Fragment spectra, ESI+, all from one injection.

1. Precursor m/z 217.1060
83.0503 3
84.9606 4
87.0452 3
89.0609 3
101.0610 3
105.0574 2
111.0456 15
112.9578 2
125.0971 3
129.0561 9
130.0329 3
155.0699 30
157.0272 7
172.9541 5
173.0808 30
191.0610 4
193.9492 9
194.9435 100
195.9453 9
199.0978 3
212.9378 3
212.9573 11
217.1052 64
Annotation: No annotation. RT 8.7 min.

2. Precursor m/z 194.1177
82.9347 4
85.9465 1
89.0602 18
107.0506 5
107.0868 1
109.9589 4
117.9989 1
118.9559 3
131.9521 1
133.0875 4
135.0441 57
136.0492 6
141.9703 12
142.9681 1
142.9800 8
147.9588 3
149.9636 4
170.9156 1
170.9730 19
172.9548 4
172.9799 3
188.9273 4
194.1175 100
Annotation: The ion is C11H16NO2+. RT 8.4 min.

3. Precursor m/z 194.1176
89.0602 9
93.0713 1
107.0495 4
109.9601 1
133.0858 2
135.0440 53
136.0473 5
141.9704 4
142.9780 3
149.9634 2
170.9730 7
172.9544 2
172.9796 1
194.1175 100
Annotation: The ion is C11H16NO2+. RT 9.0 min.

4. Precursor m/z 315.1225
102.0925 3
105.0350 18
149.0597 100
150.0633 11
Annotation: Unknown. RT 8.7 min.

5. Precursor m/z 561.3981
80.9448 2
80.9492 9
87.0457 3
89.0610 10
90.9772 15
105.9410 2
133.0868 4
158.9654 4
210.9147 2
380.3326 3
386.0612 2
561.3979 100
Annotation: No confident match or formula. RT 7.8 min.

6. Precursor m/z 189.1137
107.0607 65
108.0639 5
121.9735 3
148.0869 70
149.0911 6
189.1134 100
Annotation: The ion is C10H13N4+. RT 7.8 min.

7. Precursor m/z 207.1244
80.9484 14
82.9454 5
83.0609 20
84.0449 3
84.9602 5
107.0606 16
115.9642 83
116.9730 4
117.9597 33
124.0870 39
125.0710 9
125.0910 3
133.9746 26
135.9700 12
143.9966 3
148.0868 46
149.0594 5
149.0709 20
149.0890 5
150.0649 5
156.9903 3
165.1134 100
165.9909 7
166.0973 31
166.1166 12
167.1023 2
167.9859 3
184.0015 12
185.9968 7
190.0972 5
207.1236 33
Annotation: The ion is C10H15N4O+. RT 7.8 min.

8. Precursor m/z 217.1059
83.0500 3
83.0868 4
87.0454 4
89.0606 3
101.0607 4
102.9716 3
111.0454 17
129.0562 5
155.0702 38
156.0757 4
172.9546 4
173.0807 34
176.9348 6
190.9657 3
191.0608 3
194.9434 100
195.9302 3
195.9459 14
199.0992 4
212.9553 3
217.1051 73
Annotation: Not annotated. RT 8.9 min.

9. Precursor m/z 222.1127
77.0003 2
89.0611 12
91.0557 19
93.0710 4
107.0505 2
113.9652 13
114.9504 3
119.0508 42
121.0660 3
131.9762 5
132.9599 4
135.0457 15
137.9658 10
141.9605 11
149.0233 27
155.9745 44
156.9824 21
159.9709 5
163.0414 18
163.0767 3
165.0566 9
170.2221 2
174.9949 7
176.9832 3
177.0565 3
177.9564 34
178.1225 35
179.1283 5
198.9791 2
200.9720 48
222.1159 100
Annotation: Unassigned. RT 8.9 min.

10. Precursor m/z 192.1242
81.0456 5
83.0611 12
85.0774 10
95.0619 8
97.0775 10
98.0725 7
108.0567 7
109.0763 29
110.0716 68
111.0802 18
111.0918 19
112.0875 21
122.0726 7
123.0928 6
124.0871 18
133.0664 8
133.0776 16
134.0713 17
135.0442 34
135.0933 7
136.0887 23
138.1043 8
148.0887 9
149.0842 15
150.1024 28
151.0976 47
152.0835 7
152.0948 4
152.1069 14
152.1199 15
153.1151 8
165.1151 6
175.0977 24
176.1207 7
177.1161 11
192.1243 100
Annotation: The ion is C9H14N5+. RT 7.7 min.

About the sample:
Listed for the study as a whole: Homo sapiens, environmental samples
Acquired on: Orbitrap (Q-Exactive)
Preparation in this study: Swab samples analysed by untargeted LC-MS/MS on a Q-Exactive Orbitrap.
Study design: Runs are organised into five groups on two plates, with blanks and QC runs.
Material: swab
Repository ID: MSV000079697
